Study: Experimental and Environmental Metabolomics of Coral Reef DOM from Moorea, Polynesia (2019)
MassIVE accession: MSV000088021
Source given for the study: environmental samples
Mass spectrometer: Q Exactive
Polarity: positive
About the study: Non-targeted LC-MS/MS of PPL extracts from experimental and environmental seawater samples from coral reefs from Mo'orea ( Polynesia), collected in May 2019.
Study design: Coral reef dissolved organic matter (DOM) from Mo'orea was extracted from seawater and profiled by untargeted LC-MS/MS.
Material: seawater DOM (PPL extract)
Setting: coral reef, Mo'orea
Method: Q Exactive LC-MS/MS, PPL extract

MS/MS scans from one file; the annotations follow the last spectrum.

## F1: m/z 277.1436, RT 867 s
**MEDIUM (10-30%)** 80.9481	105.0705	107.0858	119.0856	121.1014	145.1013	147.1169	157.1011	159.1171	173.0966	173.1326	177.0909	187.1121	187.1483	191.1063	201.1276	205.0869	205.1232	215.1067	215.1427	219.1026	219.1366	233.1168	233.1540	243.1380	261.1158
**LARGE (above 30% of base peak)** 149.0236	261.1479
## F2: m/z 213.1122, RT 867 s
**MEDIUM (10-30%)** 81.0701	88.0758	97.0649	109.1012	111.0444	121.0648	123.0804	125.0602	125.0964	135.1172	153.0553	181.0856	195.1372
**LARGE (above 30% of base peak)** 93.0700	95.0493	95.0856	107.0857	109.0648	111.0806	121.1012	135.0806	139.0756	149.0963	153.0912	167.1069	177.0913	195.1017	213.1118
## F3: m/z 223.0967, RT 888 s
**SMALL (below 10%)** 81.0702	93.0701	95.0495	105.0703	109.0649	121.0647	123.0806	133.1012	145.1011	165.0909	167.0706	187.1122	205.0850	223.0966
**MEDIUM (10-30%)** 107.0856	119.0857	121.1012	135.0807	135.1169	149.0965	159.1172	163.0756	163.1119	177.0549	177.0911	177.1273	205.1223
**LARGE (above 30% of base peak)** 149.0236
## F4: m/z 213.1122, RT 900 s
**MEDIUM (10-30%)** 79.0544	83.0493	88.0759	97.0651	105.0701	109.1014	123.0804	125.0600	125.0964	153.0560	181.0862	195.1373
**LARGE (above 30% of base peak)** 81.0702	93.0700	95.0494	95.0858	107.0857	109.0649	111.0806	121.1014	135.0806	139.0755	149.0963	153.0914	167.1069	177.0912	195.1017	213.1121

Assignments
F1 (277.1436): Ion formula C16H21O4+; adduct and structure open.
Peak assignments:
- 105.0705 C8H9+
- 107.0858 C8H11+
- 119.0856 C9H11+
- 121.1014 C9H13+
- 147.1169 C11H15+
- 149.0236 C8H5O3+
- 157.1011 C12H13+
- 159.1171 C12H15+
- 173.0966 C12H13O+
- 173.1326 C13H17+
- 177.0909 C11H13O2+
- 187.1121 C13H15O+ loss of C3H6O3
- 187.1483 C14H19+ loss of C2H2O4
- 191.1063 C12H15O2+ loss of C4H6O2
- 201.1276 C14H17O+ loss of C2H4O3
- 205.0869 C12H13O3+ loss of C4H8O
- 205.1232 C13H17O2+ loss of C3H4O2
- 215.1067 C14H15O2+ loss of C2H6O2
- 215.1427 C15H19O+ loss of CH2O3
- 219.1026 C13H15O3+ loss of C3H6O
- 233.1168 C14H17O3+ loss of C2H4O
- 233.1540 C15H21O2+ loss of CO2
F2 (213.1122): Ion formula C11H17O4+; adduct and structure open. (p = 1.00).
Peak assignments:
- 81.0701 C6H9+
- 93.0700 C7H9+
- 95.0493 C6H7O+
- 95.0856 C7H11+
- 97.0649 C6H9O+
- 107.0857 C8H11+
- 109.0648 C7H9O+
- 109.1012 C8H13+
- 111.0444 C6H7O2+
- 111.0806 C7H11O+
- 121.0648 C8H9O+ loss of C3H8O3
- 121.1012 C9H13+ loss of C2H4O4
- 123.0804 C8H11O+ loss of C3H6O3
- 125.0602 C7H9O2+ loss of C4H8O2
- 125.0964 C8H13O+ loss of C3H4O3
- 135.0806 C9H11O+ loss of C2H6O3
- 135.1172 C10H15+ loss of CH2O4
- 139.0756 C8H11O2+ loss of C3H6O2
- 149.0963 C10H13O+ loss of CH2O2 + H2O
- 153.0553 C8H9O3+ loss of C3H8O
- 153.0912 C9H13O2+ loss of C2H4O2
- 167.1069 C10H15O2+ loss of CH2O2
- 177.0913 C11H13O2+ loss of 2 H2O
- 181.0856 C10H13O3+ loss of CH4O
- 195.1017 C11H15O3+ loss of H2O
- 213.1118 precursor
F3 (223.0967): Ion formula C12H15O4+; adduct and structure open. (p = 1.00).
Peak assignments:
- 81.0702 C6H9+
- 93.0701 C7H9+
- 95.0495 C6H7O+
- 105.0703 C8H9+
- 107.0856 C8H11+
- 109.0649 C7H9O+
- 119.0857 C9H11+
- 121.0647 C8H9O+
- 121.1012 C9H13+
- 123.0806 C8H11O+
- 133.1012 C10H13+ loss of C2H2O4
- 135.0807 C9H11O+ loss of C3H4O3
- 135.1169 C10H15+ loss of C2O4
- 149.0236 C8H5O3+ loss of C4H10O
- 149.0965 C10H13O+ loss of C2H2O3
- 163.0756 C10H11O2+ loss of C2H4O2
- 165.0909 C10H13O2+ loss of C2H2O2
- 167.0706 C9H11O3+ loss of C3H4O
- 177.0549 C10H9O3+ loss of C2H6O
- 177.0911 C11H13O2+ loss of CH2O2
- 223.0966 precursor
F4 (213.1122): Ion formula C11H17O4+; adduct and structure open.
Peak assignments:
- 79.0544 C6H7+
- 81.0702 C6H9+
- 83.0493 C5H7O+
- 93.0700 C7H9+
- 95.0494 C6H7O+
- 95.0858 C7H11+
- 97.0651 C6H9O+
- 105.0701 C8H9+
- 107.0857 C8H11+
- 109.0649 C7H9O+
- 109.1014 C8H13+
- 111.0806 C7H11O+
- 121.1014 C9H13+ loss of C2H4O4
- 123.0804 C8H11O+ loss of C3H6O3
- 125.0600 C7H9O2+ loss of C4H8O2
- 125.0964 C8H13O+ loss of C3H4O3
- 135.0806 C9H11O+ loss of C2H6O3
- 139.0755 C8H11O2+ loss of C3H6O2
- 149.0963 C10H13O+ loss of CH2O2 + H2O
- 153.0914 C9H13O2+ loss of C2H4O2
- 167.1069 C10H15O2+ loss of CH2O2
- 177.0912 C11H13O2+ loss of 2 H2O
- 181.0862 C10H13O3+ loss of CH4O
- 195.1017 C11H15O3+ loss of H2O
- 213.1121 precursor
